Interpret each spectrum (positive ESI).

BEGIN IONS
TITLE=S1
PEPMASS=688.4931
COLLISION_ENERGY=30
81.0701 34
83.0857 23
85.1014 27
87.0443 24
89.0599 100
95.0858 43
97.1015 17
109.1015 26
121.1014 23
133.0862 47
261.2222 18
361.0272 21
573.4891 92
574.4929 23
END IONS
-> No confident match or formula. Eluted at 6.8 min.

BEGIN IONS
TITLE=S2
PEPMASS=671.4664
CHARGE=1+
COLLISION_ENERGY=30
71.0857 50 C5H11+
81.0701 60 C6H9+
83.0858 35 C6H11+
85.1012 51 C6H13+
89.0600 84
95.0858 82 C7H11+
109.1016 44 C8H13+
121.1014 33 C9H13+
133.0862 30
155.0106 36 C3H8O5P+
261.2222 100 C18H29O+
282.2807 30
313.2749 57 C19H37O3+
573.4913 48
END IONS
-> Ion C37H68O8P+, likely [M+H]+ of C37H67O8P; structure open. Class: Glycerophospholipids. Eluted at 6.8 min.

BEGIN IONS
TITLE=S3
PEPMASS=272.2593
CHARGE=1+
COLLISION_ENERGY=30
57.0701 33 C4H9+
62.0603 47 C2H8NO+
71.0857 20 C5H11+
72.0445 32 C3H6NO+
85.1014 13 C6H13+ loss of C10H21NO2
90.0552 16 C3H8NO2+ loss of C13H26
226.2532 5 C15H32N+ loss of CH2O2
230.1402 27
231.1221 12
244.2641 100 C15H34NO+ loss of CO
245.2676 11
254.2489 51 C16H32NO+ loss of H2O
254.2826 5
272.2593 55 C16H34NO2+ (precursor)
END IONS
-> NAE 14:0, C16H33NO2, [M+H]+; N-acylethanolamine by its class-specific fragments. The spectrum gives chain length, not branching or attachment site. Eluted at 6.9 min.

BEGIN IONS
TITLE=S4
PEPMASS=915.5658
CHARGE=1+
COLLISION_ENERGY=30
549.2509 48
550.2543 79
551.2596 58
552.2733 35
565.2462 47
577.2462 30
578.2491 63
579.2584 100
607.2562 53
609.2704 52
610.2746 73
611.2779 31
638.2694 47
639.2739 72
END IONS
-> No annotation. Eluted at 6.8 min.

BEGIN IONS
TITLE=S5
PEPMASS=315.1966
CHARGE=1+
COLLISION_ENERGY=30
57.0700 4
187.1124 100 C13H15O+ loss of C7H12O2
188.1156 10
199.1130 9 C14H15O+ loss of C6H12O2
213.1292 6
227.1438 10 C16H19O+ loss of C4H8O2
269.1912 10 C19H25O+ loss of CH2O2
315.1966 34 C20H27O3+ (precursor)
END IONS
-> Level 2: 1,4a-dimethyl-9-oxo-7-propan-2-yl-3,4,10,10a-tetrahydro-2H-phenanthrene-1-carboxylic acid | C20H26O3 | [M+H]+ | CC(C)c1ccc2c(c1)C(=O)CC1C(C)(C(=O)O)CCCC21C Regioisomers cannot be ruled out by MS2. Class: Prenol lipids. Eluted at 6.3 min.

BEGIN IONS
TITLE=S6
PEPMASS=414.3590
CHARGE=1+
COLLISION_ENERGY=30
57.0702 5 C4H9+
71.0858 5 C5H11+
73.0287 46 C3H5O2+
97.0651 15 C6H9O+
109.0650 17 C7H9O+
116.0707 5 C5H10NO2+
119.0858 5 C9H11+
130.0866 4 C6H12NO2+
184.0728 3
296.3304 8
342.3357 12
368.3536 68 C23H46NO2+ loss of CH2O2
369.3584 12
414.3592 100 C24H48NO4+ (precursor)
END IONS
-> Ion formula C24H48NO4+; adduct and structure open. Eluted at 6.6 min.

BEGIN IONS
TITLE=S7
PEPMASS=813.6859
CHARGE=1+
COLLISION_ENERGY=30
86.0967 6 C5H12N+
184.0739 100 C5H15NO4P+
185.0773 3
END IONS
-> [M+H]+ of SM 42:2;O2, C47H93N2O6P. Eluted at 6.3 min.

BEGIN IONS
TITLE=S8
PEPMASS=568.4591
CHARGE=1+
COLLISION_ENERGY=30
81.0701 6 C6H9+
102.0916 12 C5H12NO+
123.1172 27 C9H15+
311.2955 24 C20H39O2+
312.2982 4
368.3535 100 C23H46NO2+
369.3565 16
394.3690 6 C25H48NO2+ loss of C8H14O4
568.4579 5 C33H62NO6+ (precursor)
END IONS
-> Ion formula C33H62NO6+; adduct and structure open. Eluted at 6.7 min.

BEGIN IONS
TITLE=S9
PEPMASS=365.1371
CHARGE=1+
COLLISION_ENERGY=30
57.0701 2 C4H9+
69.0704 1 C5H9+
71.0857 2 C5H11+
81.0702 1 C6H9+
83.0857 1 C6H11+
85.0440 1
95.0860 2 C7H11+
109.1020 1 C8H13+
243.1002 10 C13H16NaO3+ loss of C7H6O2
365.1373 100 C20H22NaO5+ (precursor)
END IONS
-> Ion C20H22NaO5+, likely [M+Na]+ of C20H22O5; structure open. Eluted at 6.7 min.

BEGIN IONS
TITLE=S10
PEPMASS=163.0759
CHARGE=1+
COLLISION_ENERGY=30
105.0338 100 C7H5O+ loss of C3H6O
106.0374 6
113.9640 14
163.0758 15 C10H11O2+ (precursor)
END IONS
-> Ion formula C10H11O2+; adduct and structure open. Eluted at 6.6 min.
Possible structures for C10H10O2 [M+H]+ (probability): Benzoylacetone, CC(=O)CC(=O)c1ccccc1 41%; Allyl benzoate, C=CCOC(=O)c1ccccc1 10%; none of these 49%

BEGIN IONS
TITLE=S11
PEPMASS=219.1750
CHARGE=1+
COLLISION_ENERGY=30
57.0701 28 C4H9+ loss of C11H14O
119.0863 1
123.0807 1
135.1166 1 C10H15+ loss of C5H8O
161.1330 3 C12H17+ loss of C3H6O
163.1118 8 C11H15O+ loss of C4H8
185.1056 1
203.1443 5 C14H19O+ loss of CH4
204.1463 1
219.1751 100 C15H23O+ (precursor)
END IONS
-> Ion formula C15H23O+; adduct and structure open. Eluted at 6.7 min.

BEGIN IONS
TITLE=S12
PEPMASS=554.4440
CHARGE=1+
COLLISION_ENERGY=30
81.0700 8 C6H9+
89.0598 8
95.0858 4
102.0915 11 C5H12NO+
115.0394 5 C5H7O3+
123.1171 23 C9H15+
133.0866 5
282.2798 31 C18H36NO+
283.2626 30
284.2668 4
300.2914 5 C18H38NO2+
340.3221 100 C21H42NO2+
341.3248 15
366.3413 6
END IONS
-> Ion formula C32H60NO6+; adduct and structure open. Class: Fatty Acyls. Eluted at 6.7 min.

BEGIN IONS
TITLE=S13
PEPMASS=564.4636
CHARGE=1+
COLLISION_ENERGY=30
85.0288 4 C4H5O2+
88.0759 12 C4H10NO+
89.0600 5
95.0857 3
221.1175 4 C13H17O3+
265.1449 4 C15H21O4+
270.2802 90 C17H36NO+
270.3177 3
271.2841 11
309.2803 3
321.2072 32 C19H29O4+
322.2108 4
546.4547 10 C34H60NO4+ loss of H2O
564.4656 100 C34H62NO5+ (precursor)
END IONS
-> Best formula C34H61NO5 as [M+H]+; not identified further. Eluted at 6.3 min.

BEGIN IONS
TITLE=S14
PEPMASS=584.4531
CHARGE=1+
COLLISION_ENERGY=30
81.0704 6 C6H9+
89.0600 14
102.0917 10 C5H12NO+
123.1173 21 C9H15+
133.0865 8
145.0502 6 C6H9O4+
283.2639 27 C18H35O2+
340.3222 100 C21H42NO2+
341.3257 15
366.3380 6 C23H44NO2+
END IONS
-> Ion C33H62NO7+, likely [M+H]+ of C33H61NO7; structure open. Class: Fatty Acyls. Eluted at 6.4 min.
Possible structures for C33H61NO7 [M+H]+ (probability): CCCCCCCCCCCCCCCC(=O)OCCN1C(C)(C)CC(OC(=O)CCC(=O)OCCO)CC1(C)C (in silico) 19%; none of these 81%

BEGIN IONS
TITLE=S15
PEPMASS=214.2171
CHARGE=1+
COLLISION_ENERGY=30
57.0701 37 C4H9+ loss of C9H19NO
60.9652 2
61.0540 2
71.0858 25 C5H11+ loss of C8H17NO
85.1016 12 C6H13+ loss of C7H15NO
114.9028 2
149.8568 2
214.2173 100 C13H28NO+ (precursor)
END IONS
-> Ion formula C13H28NO+; adduct and structure open. Eluted at 6.8 min.

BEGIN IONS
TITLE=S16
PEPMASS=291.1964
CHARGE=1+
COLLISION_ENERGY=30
249.1858 100 C16H25O2+ loss of C2H2O
250.1890 11
291.1964 19 C18H27O3+ (precursor)
END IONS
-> Ion formula C18H27O3+; adduct and structure open. Eluted at 6.3 min.

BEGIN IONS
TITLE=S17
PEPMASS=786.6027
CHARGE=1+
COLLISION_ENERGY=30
86.0967 5 C5H12N+
184.0739 100 C5H15NO4P+
185.0773 3
END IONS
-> Lipid: PC 36:2 (C44H84NO8P, [M+H]+). Eluted at 6.4 min.

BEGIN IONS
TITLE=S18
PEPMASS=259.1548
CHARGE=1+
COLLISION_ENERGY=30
57.0702 6 C4H9+
111.0083 4
129.0186 100 C5H5O4+ loss of C8H18O
130.0217 3
END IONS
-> Ion C13H23O5+, likely [M+H]+ of C13H22O5; structure open. Class: Keto acids and derivatives. Eluted at 6.7 min.
Possible structures for C13H22O5 [M+H]+ (probability): bis(2-methylpropyl) 3-oxopentanedioate, CC(C)COC(=O)CC(=O)CC(=O)OCC(C)C 13%; dibutyl 3-oxopentanedioate, CCCCOC(=O)CC(=O)CC(=O)OCCCC 8%; dibutyl 2-acetylpropanedioate, CCCCOC(=O)C(C(C)=O)C(=O)OCCCC 6%; bis(2-methylpropyl) 2-acetylpropanedioate, CC(=O)C(C(=O)OCC(C)C)C(=O)OCC(C)C 5%; none of these 68%

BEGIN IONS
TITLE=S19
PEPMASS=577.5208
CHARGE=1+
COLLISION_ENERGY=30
67.0546 59 C5H7+
69.0703 59 C5H9+
71.0858 75 C5H11+
81.0701 100 C6H9+
83.0858 74 C6H11+
85.1015 47 C6H13+
93.0705 18 C7H9+
95.0859 97 C7H11+
97.1014 46 C7H13+
109.1016 69 C8H13+
121.1016 28 C9H13+
123.1168 21 C9H15+
135.1173 28 C10H15+
577.5200 21 C37H69O4+ (precursor)
END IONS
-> Ion formula C37H69O4+; adduct and structure open. Class: Glycerolipids. Eluted at 6.5 min.

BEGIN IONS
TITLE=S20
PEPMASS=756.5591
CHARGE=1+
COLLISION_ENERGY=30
86.0967 6 C5H12N+
89.0599 8
133.0864 4
184.0739 100 C5H15NO4P+
185.0779 3
END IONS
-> Fragments are those of a phosphatidylcholine. Mass fits PC 34:3, C42H78NO8P, as [M+H]+. Only the total of carbons and double bonds is known. Eluted at 6.6 min.

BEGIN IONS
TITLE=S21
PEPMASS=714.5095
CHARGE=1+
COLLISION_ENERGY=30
81.0700 71 C6H9+
89.0599 43
93.0704 23 C7H9+
95.0858 61 C7H11+
109.1015 45 C8H13+
121.1017 24 C9H13+
123.1176 22 C9H15+
133.0864 21
263.2375 34 C18H31O+
437.2053 24
459.1881 31
599.5049 100
600.4218 53
601.4374 59
END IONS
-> Ion formula C39H73NO8P+; adduct and structure open. Class: Glycerophospholipids. Eluted at 6.9 min.

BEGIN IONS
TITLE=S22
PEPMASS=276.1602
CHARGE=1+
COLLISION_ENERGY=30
57.0493 1
57.0700 1 C4H9+
202.1231 2 C13H16NO+ loss of C3H6O2
220.0969 1 C12H14NO3+ loss of C4H8
276.1605 100 C16H22NO3+ (precursor)
END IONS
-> Ion formula C16H22NO3+; adduct and structure open. Eluted at 6.3 min.

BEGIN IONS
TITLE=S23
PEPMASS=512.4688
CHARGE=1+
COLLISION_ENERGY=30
59.0494 3
62.0601 7 C2H8NO+
73.0286 23 C3H5O2+
85.0652 3
89.0600 5
102.0919 7 C5H12NO+
103.0757 4
123.1171 7 C9H15+
129.0916 7 C7H13O2+
311.2958 27 C20H39O2+
328.3218 7 C20H42NO2+ loss of C11H20O2
368.3537 100 C23H46NO2+ loss of C8H16O2
369.3567 17
512.4682 21 C31H62NO4+ (precursor)
END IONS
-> Ion formula C31H62NO4+; adduct and structure open. Class: Fatty Acyls. Eluted at 6.5 min.

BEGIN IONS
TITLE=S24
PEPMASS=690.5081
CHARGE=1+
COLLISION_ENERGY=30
81.0702 53 C6H9+
83.0858 29 C6H11+
85.1015 17 C6H13+
89.0601 28
95.0859 51 C7H11+
109.1016 40 C8H13+
121.1019 19 C9H13+
123.1168 19 C9H15+
137.1329 20 C10H17+
155.0113 16 C3H8O5P+
164.0936 77
549.4888 47 C35H65O4+ loss of C2H8NO4P
575.5014 100
576.5107 18
END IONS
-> Fragments are those of a phosphatidylethanolamine. Mass fits PE 32:1, C37H72NO8P, as [M+H]+. Eluted at 6.4 min.

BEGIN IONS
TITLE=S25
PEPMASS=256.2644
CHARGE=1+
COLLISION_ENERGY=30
55.0544 3 C4H7+
57.0699 9 C4H9+ loss of C12H25NO
69.0702 5 C5H9+ loss of C11H25NO
78.1055 2
81.0700 2 C6H9+ loss of C10H25NO
83.0856 4 C6H11+ loss of C10H23NO
84.0810 4 C5H10N+ loss of C11H24O
88.0758 9 C4H10NO+ loss of C12H24
102.0917 6 C5H12NO+ loss of C11H22
234.9570 3
256.2648 100 C16H34NO+ (precursor)
END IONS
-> Ion formula C16H34NO+; adduct and structure open. Eluted at 6.9 min.

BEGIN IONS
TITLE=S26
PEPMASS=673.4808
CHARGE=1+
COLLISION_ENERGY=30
71.0858 40 C5H11+
81.0703 81 C6H9+
83.0860 60 C6H11+
85.1015 40 C6H13+
89.0599 100
95.0859 93 C7H11+
97.1015 41 C7H13+
109.1018 63 C8H13+
123.1177 44 C9H15+
133.0861 56
291.2315 82
312.3645 30
313.2763 39
575.5024 65
END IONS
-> Ion C37H70O8P+, likely [M+H]+ of C37H69O8P; structure open. Class: Glycerophospholipids. Eluted at 6.7 min.

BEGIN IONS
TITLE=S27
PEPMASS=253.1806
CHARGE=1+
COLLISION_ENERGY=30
57.0700 28 C4H9+ loss of C11H16O3
95.0497 4
97.0286 9 C5H5O2+ loss of C10H20O
99.0445 4 C5H7O2+ loss of C10H18O
123.0446 8 C7H7O2+ loss of C8H18O
137.0967 3
141.0551 85 C7H9O3+ loss of C8H16
142.0588 3
179.1073 26 C11H15O2+ loss of C4H10O
197.1178 100 C11H17O3+ loss of C4H8
198.1210 11
END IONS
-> Ion formula C15H25O3+; adduct and structure open. Eluted at 6.3 min.

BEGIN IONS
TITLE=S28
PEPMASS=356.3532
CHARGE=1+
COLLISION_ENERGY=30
86.0601 4
100.0762 5 C5H10NO+
338.2902 4
338.3428 100 C22H44NO+ loss of H2O
339.3455 15
356.3519 26 C22H46NO2+ (precursor)
END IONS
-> Ion C22H46NO2+, likely [M+H]+ of C22H45NO2; structure open. Eluted at 6.3 min.

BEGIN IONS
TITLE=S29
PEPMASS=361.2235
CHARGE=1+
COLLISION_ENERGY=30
57.0701 3 C4H9+ (piece *CCCC)
129.0186 100 C5H5O4+
130.0218 4
139.0031 5
157.0136 6 C6H5O5+
185.0814 27 C9H13O4+ loss of C9H20O3
END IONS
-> Neutral formula C18H32O7 ([M+H]+); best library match Tributyl citrate, SMILES CCCCOC(=O)CC(O)(CC(=O)OCCCC)C(=O)OCCCC. (Organic acids and derivatives > Carboxylic acids and derivatives). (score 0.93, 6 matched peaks). Eluted at 7.0 min.

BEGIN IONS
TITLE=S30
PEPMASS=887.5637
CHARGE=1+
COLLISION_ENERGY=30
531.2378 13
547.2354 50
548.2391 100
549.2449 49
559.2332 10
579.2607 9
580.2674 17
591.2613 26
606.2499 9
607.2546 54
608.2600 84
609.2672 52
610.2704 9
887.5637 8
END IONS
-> Unknown. Eluted at 6.4 min.

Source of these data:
Source: Acinetobacter johnsonii
MS platform: Thermo Orbitrap Exploris 120
Sample metadata: material: sterilized milk culture; strain: isolate F22; treatment: psychrophilic isolate inoculated, 6.5 C for 10 days; method: positive ion mode; group: psychrophile; chromatography: Reversed phase; ACQUITY UPLC HSS T3 (150 x 2.1mm,1.8um)
Dataset: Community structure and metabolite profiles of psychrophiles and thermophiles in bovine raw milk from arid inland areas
